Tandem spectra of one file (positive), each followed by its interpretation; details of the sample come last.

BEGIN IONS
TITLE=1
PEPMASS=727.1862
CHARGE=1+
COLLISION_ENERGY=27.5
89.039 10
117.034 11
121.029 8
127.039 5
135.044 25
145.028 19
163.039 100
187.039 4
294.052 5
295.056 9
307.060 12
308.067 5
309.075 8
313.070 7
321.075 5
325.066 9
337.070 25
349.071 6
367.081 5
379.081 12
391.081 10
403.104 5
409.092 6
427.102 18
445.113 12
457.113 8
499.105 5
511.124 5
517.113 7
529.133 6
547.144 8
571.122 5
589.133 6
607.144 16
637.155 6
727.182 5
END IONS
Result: Ion C35H35O17+, likely [M+H]+ of C35H34O17; structure open. Confidence 0.98.
Fragment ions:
727.182 C35H35O17+ (precursor)
637.155 C32H29O14+ (loss of C3H6O3)
607.144 C31H27O13+ (loss of C4H8O4)
589.133 C31H25O12+ (loss of C4H10O5)
547.144 C26H27O13+ (loss of C9H8O4)
529.133 C26H25O12+ (loss of C9H10O5)
517.113 C28H21O10+
511.124 C26H23O11+
457.113 C23H21O10+
445.113 C22H21O10+
427.102 C22H19O9+
409.092 C22H17O8+
403.104 C20H19O9+
391.081 C22H15O7+
379.081 C21H15O7+
367.081 C20H15O7+
349.071 C20H13O6+
337.070 C19H13O6+
321.075 C19H13O5+
313.070 C17H13O6+
309.075 C18H13O5+
307.060 C18H11O5+
187.039 C11H7O3+
163.039 C9H7O3+
145.028 C9H5O2+
135.044 C8H7O2+
127.039 C6H7O3+
121.029 C7H5O2+
117.034 C8H5O+
89.039 C7H5+

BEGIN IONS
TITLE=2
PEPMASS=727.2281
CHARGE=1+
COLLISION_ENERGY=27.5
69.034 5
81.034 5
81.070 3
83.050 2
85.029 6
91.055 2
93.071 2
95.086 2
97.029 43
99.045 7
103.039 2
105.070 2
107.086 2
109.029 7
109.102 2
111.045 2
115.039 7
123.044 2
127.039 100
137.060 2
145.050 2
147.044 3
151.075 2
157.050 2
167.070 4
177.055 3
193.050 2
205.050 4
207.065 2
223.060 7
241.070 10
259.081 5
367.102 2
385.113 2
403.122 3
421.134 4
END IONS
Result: Ion C29H43O21+, likely [M+H]+ of C29H42O21; structure open. Class: Saccharolipids. Confidence 0.86.
Fragment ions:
421.134 C17H25O12+
259.081 C11H15O7+
241.070 C11H13O6+
223.060 C11H11O5+
127.039 C6H7O3+
115.039 C5H7O3+
109.029 C6H5O2+
99.045 C5H7O2+
97.029 C5H5O2+
85.029 C4H5O2+
81.034 C5H5O+
69.034 C4H5O+

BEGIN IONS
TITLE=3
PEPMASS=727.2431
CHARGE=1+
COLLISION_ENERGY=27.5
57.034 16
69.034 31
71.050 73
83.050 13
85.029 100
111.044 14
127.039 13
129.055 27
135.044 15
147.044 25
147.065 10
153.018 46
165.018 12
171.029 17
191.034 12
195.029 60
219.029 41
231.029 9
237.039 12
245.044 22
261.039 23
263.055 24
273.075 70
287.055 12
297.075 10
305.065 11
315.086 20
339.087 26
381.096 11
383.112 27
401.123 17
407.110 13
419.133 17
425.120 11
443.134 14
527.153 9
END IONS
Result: Ion C33H43O18+, likely [M+H]+ of C33H42O18; structure open. Class: Flavonoids. Confidence 0.94.
Fragment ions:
443.134 C23H23O9+
419.133 C21H23O9+
401.123 C21H21O8+
383.112 C21H19O7+
381.096 C21H17O7+
339.087 C19H15O6+
315.086 C17H15O6+
297.075 C17H13O5+
287.055 C15H11O6+
273.075 C15H13O5+
263.055 C13H11O6+
261.039 C13H9O6+
245.044 C13H9O5+
237.039 C11H9O6+
231.029 C12H7O5+
219.029 C11H7O5+
195.029 C9H7O5+
191.034 C10H7O4+
171.029 C7H7O5+
165.018 C8H5O4+
153.018 C7H5O4+
147.065 C6H11O4+
147.044 C9H7O2+
135.044 C8H7O2+
129.055 C6H9O3+
127.039 C6H7O3+
111.044 C6H7O2+
85.029 C4H5O2+
83.050 C5H7O+
71.050 C4H7O+
69.034 C4H5O+
57.034 C3H5O+
Ranked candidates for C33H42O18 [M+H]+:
Naringin 6''-rhamnoside, CC1OC(OCC2OC(Oc3cc(O)c4c(c3)OC(c3ccc(O)cc3)CC4=O)C(OC3OC(C)C(O)C(O)C3O)C(O)C2O)C(O)C(O)C1O (44%)
something else (56%)

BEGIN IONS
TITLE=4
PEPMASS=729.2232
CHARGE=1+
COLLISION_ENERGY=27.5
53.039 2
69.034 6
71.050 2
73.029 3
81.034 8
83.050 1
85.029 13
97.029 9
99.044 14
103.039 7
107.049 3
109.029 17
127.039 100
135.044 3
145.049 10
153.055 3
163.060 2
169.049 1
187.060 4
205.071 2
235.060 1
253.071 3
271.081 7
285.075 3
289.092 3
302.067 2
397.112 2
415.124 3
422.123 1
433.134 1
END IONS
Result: Tentative composition C32H41O19+. Confidence 0.58.
Fragment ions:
271.081 C12H15O7+
145.049 C6H9O4+
127.039 C6H7O3+
109.029 C6H5O2+
103.039 C4H7O3+
99.044 C5H7O2+
97.029 C5H5O2+
85.029 C4H5O2+
81.034 C5H5O+
69.034 C4H5O+

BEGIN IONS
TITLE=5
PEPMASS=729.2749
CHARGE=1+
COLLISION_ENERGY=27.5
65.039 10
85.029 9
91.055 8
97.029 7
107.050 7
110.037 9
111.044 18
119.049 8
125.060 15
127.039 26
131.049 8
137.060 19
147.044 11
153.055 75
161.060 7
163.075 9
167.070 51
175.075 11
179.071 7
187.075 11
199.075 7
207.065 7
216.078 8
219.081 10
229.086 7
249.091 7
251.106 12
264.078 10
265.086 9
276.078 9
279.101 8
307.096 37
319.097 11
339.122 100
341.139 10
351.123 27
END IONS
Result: Ion formula C37H45O15+; adduct and structure open. Confidence 0.92.
Fragment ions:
351.123 C21H19O5+
341.139 C20H21O5+
339.122 C20H19O5+
319.097 C20H15O4+
307.096 C19H15O4+
279.101 C18H15O3+
265.086 C17H13O3+
264.078 C17H12O3+•
251.106 C17H15O2+
249.091 C17H13O2+
229.086 C14H13O3+
219.081 C16H11O+
207.065 C11H11O4+
199.075 C13H11O2+
187.075 C12H11O2+
179.071 C10H11O3+
175.075 C11H11O2+
167.070 C9H11O3+
163.075 C10H11O2+
161.060 C10H9O2+
153.055 C8H9O3+
147.044 C9H7O2+
137.060 C8H9O2+
131.049 C9H7O+
127.039 C6H7O3+
125.060 C7H9O2+
119.049 C8H7O+
111.044 C6H7O2+
107.050 C7H7O+
97.029 C5H5O2+
91.055 C7H7+
85.029 C4H5O2+
65.039 C5H5+

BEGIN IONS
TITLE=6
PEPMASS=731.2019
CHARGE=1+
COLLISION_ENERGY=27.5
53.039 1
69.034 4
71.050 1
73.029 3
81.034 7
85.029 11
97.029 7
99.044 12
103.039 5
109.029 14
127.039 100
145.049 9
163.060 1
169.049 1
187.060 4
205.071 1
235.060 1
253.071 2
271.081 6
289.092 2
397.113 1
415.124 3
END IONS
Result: C31H39O20+ fits the precursor and fragments; [M+H]+ of C31H38O20. Structure not assigned.
Fragment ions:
271.081 C12H15O7+
145.049 C6H9O4+
127.039 C6H7O3+
109.029 C6H5O2+
103.039 C4H7O3+
99.044 C5H7O2+
97.029 C5H5O2+
85.029 C4H5O2+
81.034 C5H5O+
69.034 C4H5O+

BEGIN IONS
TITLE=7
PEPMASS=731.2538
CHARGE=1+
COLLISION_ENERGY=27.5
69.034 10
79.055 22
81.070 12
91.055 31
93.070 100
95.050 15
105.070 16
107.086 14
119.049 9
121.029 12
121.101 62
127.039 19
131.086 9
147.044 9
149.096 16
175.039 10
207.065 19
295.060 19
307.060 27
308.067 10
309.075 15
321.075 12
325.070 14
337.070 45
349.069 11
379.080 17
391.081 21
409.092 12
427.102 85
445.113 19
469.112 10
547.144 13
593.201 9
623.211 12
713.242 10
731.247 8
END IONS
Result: Formula C36H42O16 ([M+H]+), rings plus double bonds: 16. No structure assigned.
Fragment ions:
731.247 C36H43O16+ (precursor)
713.242 C36H41O15+ (loss of H2O)
623.211 C33H35O12+ (loss of C3H8O4)
593.201 C32H33O11+ (loss of C4H10O5)
547.144 C26H27O13+ (loss of C10H16O3)
469.112 C24H21O10+
445.113 C22H21O10+
427.102 C22H19O9+
409.092 C22H17O8+
391.081 C22H15O7+
379.080 C21H15O7+
337.070 C19H13O6+
325.070 C18H13O6+
321.075 C19H13O5+
309.075 C18H13O5+
307.060 C18H11O5+
295.060 C17H11O5+
207.065 C11H11O4+
175.039 C10H7O3+
149.096 C10H13O+
147.044 C9H7O2+
131.086 C10H11+
127.039 C6H7O3+
121.101 C9H13+
121.029 C7H5O2+
119.049 C8H7O+
107.086 C8H11+
105.070 C8H9+
95.050 C6H7O+
93.070 C7H9+
91.055 C7H7+
81.070 C6H9+
79.055 C6H7+
69.034 C4H5O+

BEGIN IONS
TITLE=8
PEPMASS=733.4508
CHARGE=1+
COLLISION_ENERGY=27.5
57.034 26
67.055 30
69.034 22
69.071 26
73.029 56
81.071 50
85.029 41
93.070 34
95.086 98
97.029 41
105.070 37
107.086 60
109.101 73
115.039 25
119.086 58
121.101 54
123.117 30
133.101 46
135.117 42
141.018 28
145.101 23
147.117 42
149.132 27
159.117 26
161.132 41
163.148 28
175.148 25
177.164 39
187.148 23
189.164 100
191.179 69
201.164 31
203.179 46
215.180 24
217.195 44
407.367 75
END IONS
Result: Ion formula C41H65O11+; adduct and structure open. Confidence 0.96.
Fragment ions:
407.367 C30H47+
217.195 C16H25+
215.180 C16H23+
203.179 C15H23+
201.164 C15H21+
191.179 C14H23+
189.164 C14H21+
187.148 C14H19+
177.164 C13H21+
175.148 C13H19+
163.148 C12H19+
161.132 C12H17+
159.117 C12H15+
149.132 C11H17+
147.117 C11H15+
145.101 C11H13+
141.018 C6H5O4+
135.117 C10H15+
133.101 C10H13+
123.117 C9H15+
121.101 C9H13+
119.086 C9H11+
115.039 C5H7O3+
109.101 C8H13+
107.086 C8H11+
105.070 C8H9+
97.029 C5H5O2+
95.086 C7H11+
93.070 C7H9+
85.029 C4H5O2+
81.071 C6H9+
73.029 C3H5O2+
69.071 C5H9+
69.034 C4H5O+
67.055 C5H7+
57.034 C3H5O+

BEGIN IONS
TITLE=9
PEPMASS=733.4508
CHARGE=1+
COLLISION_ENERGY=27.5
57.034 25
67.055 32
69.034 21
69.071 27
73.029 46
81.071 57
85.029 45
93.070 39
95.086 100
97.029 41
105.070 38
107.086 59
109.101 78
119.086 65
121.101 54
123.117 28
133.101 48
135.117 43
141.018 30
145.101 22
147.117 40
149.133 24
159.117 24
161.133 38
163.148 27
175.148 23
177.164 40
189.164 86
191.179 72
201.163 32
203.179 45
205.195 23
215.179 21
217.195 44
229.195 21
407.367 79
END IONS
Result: Ion formula C41H65O11+; adduct and structure open. Confidence 0.96.
Fragment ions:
407.367 C30H47+
229.195 C17H25+
217.195 C16H25+
215.179 C16H23+
205.195 C15H25+
203.179 C15H23+
201.163 C15H21+
191.179 C14H23+
189.164 C14H21+
177.164 C13H21+
175.148 C13H19+
163.148 C12H19+
161.133 C12H17+
159.117 C12H15+
149.133 C11H17+
147.117 C11H15+
145.101 C11H13+
141.018 C6H5O4+
135.117 C10H15+
133.101 C10H13+
123.117 C9H15+
121.101 C9H13+
119.086 C9H11+
109.101 C8H13+
107.086 C8H11+
105.070 C8H9+
97.029 C5H5O2+
95.086 C7H11+
93.070 C7H9+
85.029 C4H5O2+
81.071 C6H9+
73.029 C3H5O2+
69.071 C5H9+
69.034 C4H5O+
67.055 C5H7+
57.034 C3H5O+

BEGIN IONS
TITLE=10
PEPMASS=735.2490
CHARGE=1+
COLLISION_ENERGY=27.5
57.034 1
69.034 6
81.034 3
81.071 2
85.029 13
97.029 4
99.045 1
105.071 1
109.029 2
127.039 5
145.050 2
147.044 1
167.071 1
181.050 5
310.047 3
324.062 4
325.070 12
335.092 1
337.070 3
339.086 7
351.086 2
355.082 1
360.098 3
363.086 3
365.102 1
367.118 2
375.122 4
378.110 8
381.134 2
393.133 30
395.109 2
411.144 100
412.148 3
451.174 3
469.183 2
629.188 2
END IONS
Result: Ion C35H43O17+, likely [M+H]+ of C35H42O17; structure open. Confidence 0.81.
Fragment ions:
411.144 C23H23O7+
393.133 C23H21O6+
375.122 C23H19O5+
339.086 C19H15O6+
325.070 C18H13O6+
181.050 C9H9O4+
127.039 C6H7O3+
97.029 C5H5O2+
85.029 C4H5O2+
69.034 C4H5O+

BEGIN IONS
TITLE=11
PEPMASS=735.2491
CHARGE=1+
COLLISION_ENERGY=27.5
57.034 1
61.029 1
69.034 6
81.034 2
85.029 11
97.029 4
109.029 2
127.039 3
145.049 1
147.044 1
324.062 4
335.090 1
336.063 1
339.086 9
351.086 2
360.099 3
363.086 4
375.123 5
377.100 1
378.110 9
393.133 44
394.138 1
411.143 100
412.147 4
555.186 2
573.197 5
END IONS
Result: Ion C35H43O17+, likely [M+H]+ of C35H42O17; structure open. Confidence 0.82.
Fragment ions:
573.197 C29H33O12+ (loss of C6H10O5)
411.143 C23H23O7+
393.133 C23H21O6+
375.123 C23H19O5+
363.086 C21H15O6+
339.086 C19H15O6+
97.029 C5H5O2+
85.029 C4H5O2+
69.034 C4H5O+

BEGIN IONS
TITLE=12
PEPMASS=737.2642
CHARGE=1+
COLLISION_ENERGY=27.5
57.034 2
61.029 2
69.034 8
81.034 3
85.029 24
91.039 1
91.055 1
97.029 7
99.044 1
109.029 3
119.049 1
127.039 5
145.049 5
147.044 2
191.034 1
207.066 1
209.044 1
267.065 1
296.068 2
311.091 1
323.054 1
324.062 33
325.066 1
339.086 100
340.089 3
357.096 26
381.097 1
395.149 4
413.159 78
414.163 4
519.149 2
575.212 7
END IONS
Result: Tentative composition C35H45O17+. Confidence 0.59.
Fragment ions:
575.212 C29H35O12+ (loss of C6H10O5)
413.159 C23H25O7+
395.149 C23H23O6+
357.096 C19H17O7+
339.086 C19H15O6+
324.062 C18H12O6+•
145.049 C6H9O4+
127.039 C6H7O3+
97.029 C5H5O2+
85.029 C4H5O2+
69.034 C4H5O+

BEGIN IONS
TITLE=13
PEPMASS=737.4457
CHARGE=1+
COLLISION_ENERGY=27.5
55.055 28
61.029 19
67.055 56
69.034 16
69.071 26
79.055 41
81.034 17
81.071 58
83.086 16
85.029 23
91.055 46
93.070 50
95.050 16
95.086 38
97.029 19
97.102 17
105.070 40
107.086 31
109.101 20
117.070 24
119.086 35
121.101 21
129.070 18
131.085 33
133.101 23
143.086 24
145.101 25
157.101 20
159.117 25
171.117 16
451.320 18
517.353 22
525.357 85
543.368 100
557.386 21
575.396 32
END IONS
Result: Ion formula C40H65O12+; adduct and structure open. Confidence 0.95.
Fragment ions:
575.396 C34H55O7+ (loss of C6H10O5)
557.386 C34H53O6+ (loss of C6H12O6)
543.368 C33H51O6+ (loss of C7H14O6)
525.357 C33H49O5+
517.353 C31H49O6+
451.320 C30H43O3+
171.117 C13H15+
159.117 C12H15+
157.101 C12H13+
145.101 C11H13+
143.086 C11H11+
133.101 C10H13+
131.085 C10H11+
129.070 C10H9+
121.101 C9H13+
119.086 C9H11+
117.070 C9H9+
109.101 C8H13+
107.086 C8H11+
105.070 C8H9+
97.102 C7H13+
97.029 C5H5O2+
95.086 C7H11+
95.050 C6H7O+
93.070 C7H9+
91.055 C7H7+
85.029 C4H5O2+
83.086 C6H11+
81.071 C6H9+
81.034 C5H5O+
79.055 C6H7+
69.071 C5H9+
69.034 C4H5O+
67.055 C5H7+
61.029 C2H5O2+
55.055 C4H7+

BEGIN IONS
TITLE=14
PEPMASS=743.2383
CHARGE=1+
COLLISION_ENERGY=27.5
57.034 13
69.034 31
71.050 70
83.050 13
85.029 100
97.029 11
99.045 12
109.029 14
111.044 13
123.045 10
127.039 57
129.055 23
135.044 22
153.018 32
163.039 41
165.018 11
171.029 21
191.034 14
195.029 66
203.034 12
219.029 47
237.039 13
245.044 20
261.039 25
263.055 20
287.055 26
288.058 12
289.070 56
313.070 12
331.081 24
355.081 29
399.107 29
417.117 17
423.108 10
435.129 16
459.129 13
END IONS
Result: Ion C33H43O19+, likely [M+H]+ of C33H42O19; structure open. Class: Flavonoids. Confidence 0.99.
Fragment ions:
459.129 C23H23O10+
435.129 C21H23O10+
417.117 C21H21O9+
399.107 C21H19O8+
355.081 C19H15O7+
331.081 C17H15O7+
289.070 C15H13O6+
287.055 C15H11O6+
263.055 C13H11O6+
261.039 C13H9O6+
245.044 C13H9O5+
237.039 C11H9O6+
219.029 C11H7O5+
203.034 C11H7O4+
195.029 C9H7O5+
191.034 C10H7O4+
171.029 C7H7O5+
165.018 C8H5O4+
163.039 C9H7O3+
153.018 C7H5O4+
135.044 C8H7O2+
129.055 C6H9O3+
127.039 C6H7O3+
123.045 C7H7O2+
111.044 C6H7O2+
109.029 C6H5O2+
99.045 C5H7O2+
97.029 C5H5O2+
85.029 C4H5O2+
83.050 C5H7O+
71.050 C4H7O+
69.034 C4H5O+
57.034 C3H5O+
Ranked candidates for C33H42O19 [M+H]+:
CC1OC(OCC2OC(Oc3cc(O)c4c(c3)OC(c3ccc(O)c(O)c3)CC4=O)C(OC3OC(C)C(O)C(O)C3O)C(O)C2O)C(O)C(O)C1O (in silico) (13%)
CC1OC(OCC2OC(Oc3cc(O)c4c(c3)OC(c3cc(O)cc(O)c3)CC4=O)C(OC3OC(C)C(O)C(O)C3O)C(O)C2O)C(O)C(O)C1O (in silico) (3%)
something else (84%)

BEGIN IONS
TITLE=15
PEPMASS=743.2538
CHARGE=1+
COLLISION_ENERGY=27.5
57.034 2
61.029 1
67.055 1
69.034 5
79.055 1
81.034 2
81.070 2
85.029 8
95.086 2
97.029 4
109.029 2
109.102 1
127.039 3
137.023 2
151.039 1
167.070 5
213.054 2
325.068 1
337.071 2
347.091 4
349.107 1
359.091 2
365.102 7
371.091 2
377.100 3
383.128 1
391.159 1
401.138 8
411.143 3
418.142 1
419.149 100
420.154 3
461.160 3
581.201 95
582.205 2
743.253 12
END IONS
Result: Ion C37H43O16+, likely [M+H]+ of C37H42O16; structure open. Confidence 0.97.
Fragment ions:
743.253 C37H43O16+ (precursor)
581.201 C31H33O11+ (loss of C6H10O5)
419.149 C25H23O6+
401.138 C25H21O5+
365.102 C21H17O6+
167.070 C9H11O3+
85.029 C4H5O2+
69.034 C4H5O+

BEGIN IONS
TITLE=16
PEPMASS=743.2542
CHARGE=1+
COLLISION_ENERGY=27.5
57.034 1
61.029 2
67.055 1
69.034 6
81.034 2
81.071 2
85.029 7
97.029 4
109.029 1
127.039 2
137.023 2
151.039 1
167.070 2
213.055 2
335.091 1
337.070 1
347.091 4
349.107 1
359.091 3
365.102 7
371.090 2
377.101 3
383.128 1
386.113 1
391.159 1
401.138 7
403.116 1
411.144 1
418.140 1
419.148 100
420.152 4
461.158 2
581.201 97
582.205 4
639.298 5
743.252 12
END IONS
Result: Ion C37H43O16+, likely [M+H]+ of C37H42O16; structure open. Confidence 0.97.
Fragment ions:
743.252 C37H43O16+ (precursor)
581.201 C31H33O11+ (loss of C6H10O5)
419.148 C25H23O6+
401.138 C25H21O5+
365.102 C21H17O6+
85.029 C4H5O2+
69.034 C4H5O+

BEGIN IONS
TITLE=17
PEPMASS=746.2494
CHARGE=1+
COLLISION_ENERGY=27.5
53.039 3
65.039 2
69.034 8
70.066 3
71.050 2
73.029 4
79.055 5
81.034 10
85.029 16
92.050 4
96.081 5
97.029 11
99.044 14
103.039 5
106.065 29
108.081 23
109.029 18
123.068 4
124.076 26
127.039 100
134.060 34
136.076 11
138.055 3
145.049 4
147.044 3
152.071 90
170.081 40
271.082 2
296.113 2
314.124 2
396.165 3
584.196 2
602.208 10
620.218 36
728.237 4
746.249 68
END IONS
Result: Tentative composition C32H44NO19+. Confidence 0.83.
Fragment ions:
746.249 C32H44NO19+ (precursor)
620.218 C26H38NO16+ (loss of C6H6O3)
602.208 C26H36NO15+ (loss of C6H8O4)
170.081 C8H12NO3+
152.071 C8H10NO2+
145.049 C6H9O4+
127.039 C6H7O3+
109.029 C6H5O2+
103.039 C4H7O3+
99.044 C5H7O2+
97.029 C5H5O2+
85.029 C4H5O2+
81.034 C5H5O+
79.055 C6H7+
69.034 C4H5O+

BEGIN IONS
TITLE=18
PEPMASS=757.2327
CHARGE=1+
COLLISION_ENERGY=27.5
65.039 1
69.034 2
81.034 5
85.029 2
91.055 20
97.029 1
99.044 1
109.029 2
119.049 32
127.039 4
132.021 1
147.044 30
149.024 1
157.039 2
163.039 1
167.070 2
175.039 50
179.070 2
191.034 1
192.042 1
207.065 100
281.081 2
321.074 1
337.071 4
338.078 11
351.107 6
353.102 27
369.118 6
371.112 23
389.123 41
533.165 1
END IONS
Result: Ion formula C37H41O17+; adduct and structure open. Confidence 0.95.
Fragment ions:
389.123 C20H21O8+
371.112 C20H19O7+
369.118 C17H21O9+
353.102 C20H17O6+
351.107 C17H19O8+
338.078 C19H14O6+•
337.071 C19H13O6+
207.065 C11H11O4+
175.039 C10H7O3+
147.044 C9H7O2+
119.049 C8H7O+
91.055 C7H7+
81.034 C5H5O+

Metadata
Source given for the study: Ormosia hosiei
Acquired on: Q Exactive
Title: Reference metabolome of Ormosia hosiei, several tissues, redundant spectra removed
